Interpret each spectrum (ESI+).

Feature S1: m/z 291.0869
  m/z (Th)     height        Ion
    98.033         56
   123.045        298  C7H7O2+
   124.048        106
   139.039        999  C7H7O3+
   147.046        130  C9H7O2+
   151.040        134  C8H7O3+
   152.023         56
   165.055        300  C9H9O3+
   166.057         62
   179.069         77 C10H11O3+
   207.066         97 C11H11O4+
   240.042         63
   257.064         58
   291.087        518 C15H15O6+ precursor
-> Composition C15H15O6+; not identified further. Class: Flavonoids. (p = 1.00). RT = 121 s

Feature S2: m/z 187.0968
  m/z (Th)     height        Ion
    95.087        528   C7H11+
   111.065        187
   111.081        325  C7H11O+
   123.080        763  C8H11O+
   124.079        235
   125.062        292  C7H9O2+
   125.096        235  C8H13O+
   141.089        439
   151.074        244 C9H11O2+
   153.093        414
   169.087        999 C9H13O3+
   171.105        569
   172.105        325
   187.096        837 C9H15O4+ precursor
-> Composition C9H15O4+; not identified further. (p = 0.92). RT = 147 s.
Ranked candidates for C9H14O4 [M+H]+: 14% 2-pentan-2-ylbut-2-enedioic acid, CCCC(C)C(=CC(=O)O)C(=O)O; 86% not listed

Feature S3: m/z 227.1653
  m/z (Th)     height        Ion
    99.045         82  C5H7O2+
   109.102        306   C8H13+
   123.082        301  C8H11O+
   125.098        104  C8H13O+
   127.113        330  C8H15O+
   128.117        127
   151.112        190 C10H15O+
   169.124        200 C10H17O2+
   173.134         99  C13H17+
   191.109         82
   191.144        219 C13H19O+
   209.155        999 C13H21O2+
   210.157        164
   227.166        753 C13H23O3+ precursor
-> Composition C13H23O3+; not identified further. (p = 1.00). RT = 180 s

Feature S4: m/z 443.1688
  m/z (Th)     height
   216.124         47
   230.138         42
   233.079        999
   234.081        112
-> Composition C22H28NaO8+; not identified further. (p = 0.97). RT = 197 s

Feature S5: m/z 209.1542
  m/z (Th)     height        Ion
    83.050        103   C5H7O+
    93.072         66
   109.066        108   C7H9O+
   110.102         61
   123.079         70  C8H11O+
   127.077         78 C7H11O2+
   133.099         60
   139.048         63
   149.133         63  C11H17+
   153.092        204 C9H13O2+
   165.129        250 C11H17O+
   173.128         76
   191.145        119 C13H19O+
   209.155        999 C13H21O2+ precursor
-> Composition C13H21O2+; not identified further. (p = 0.97). RT = 210 s.
Ranked candidates for C13H20O2 [M+H]+: 23% CC(=O)C=CC12OC1(C)CCCC2(C)C; 4% CC1CC=C2C(C)(C)CC(=O)CC2(C)O1; 4% 2,3,5-trimethyl-6-pent-2-en-2-yl-2,3-dihydropyran-4-one, CCC=C(C)C1=C(C)C(=O)C(C)C(C)O1; 69% not listed

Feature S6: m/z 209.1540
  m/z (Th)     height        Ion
    99.082        118  C6H11O+
   107.087        187   C8H11+
   109.100        100   C8H13+
   122.099        118
   123.085        109
   133.065        103
   133.102        999  C10H13+
   135.080        208  C9H11O+
   135.145        100
   137.097        462  C9H13O+
   138.105        163
   149.135        139
   191.142        549 C13H19O+
   193.119        100
-> Composition C13H21O2+; not identified further. (p = 0.98). RT = 214 s.
Ranked candidates for C13H20O2 [M+H]+: 19% CC(=O)C=CC12OC1(C)CCCC2(C)C; 4% CC1=CC(=O)CC(C)(C)C1C=CC(C)O; 77% not listed

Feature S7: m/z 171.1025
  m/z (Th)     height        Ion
    80.057         67
    81.074         73
    85.064         71   C5H9O+
    93.072         99
    99.046        159  C5H7O2+
   101.024        266  C4H5O3+
   107.087        190   C8H11+
   111.045        236  C6H7O2+
   112.052         69
   117.058         67
   125.096        262  C8H13O+
   135.080        105  C9H11O+
   153.091        149 C9H13O2+
   171.102        999 C9H15O3+ precursor
-> Composition C9H15O3+; not identified further. (p = 1.00). RT = 245 s

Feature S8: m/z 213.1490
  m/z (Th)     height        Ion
    93.071        154    C7H9+
    95.086        132   C7H11+
   107.084        110   C8H11+
   111.081        201  C7H11O+
   123.114        121
   135.112        135
   139.074        293 C8H11O2+
   149.132        241  C11H17+
   150.121        117
   151.149        289  C11H19+
   167.146        190
   195.139        999 C12H19O2+
   196.139        146
   213.146        263 C12H21O3+ precursor
-> Likely formula C12H20O3 ([M+H]+, ion C12H21O3+). (p = 0.91). RT = 294 s

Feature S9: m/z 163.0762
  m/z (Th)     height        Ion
   105.034        722   C7H5O+
   105.057         31
   106.040         90
   163.076        999 C10H11O2+ precursor
-> Composition C10H11O2+; not identified further. May be an in-source fragment. (p = 1.00). RT = 365 s

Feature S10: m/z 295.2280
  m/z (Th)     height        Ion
    93.071        122    C7H9+
    99.083        118
   127.112        155  C8H15O+
   159.117        125  C12H15+
   167.105        177 C10H15O2+
   176.152        133
   185.137        125
   215.020        114
   241.193        151  C18H25+
   259.205        136 C18H27O+
   277.217        999 C18H29O2+
   278.187        125
   278.217        170
   295.228        273 C18H31O3+ precursor
-> Composition C18H31O3+; not identified further. (p = 0.96). RT = 366 s

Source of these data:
Mass spectrometer: maXis
Run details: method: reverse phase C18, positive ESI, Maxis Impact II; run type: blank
Title: Lululemon clothes study
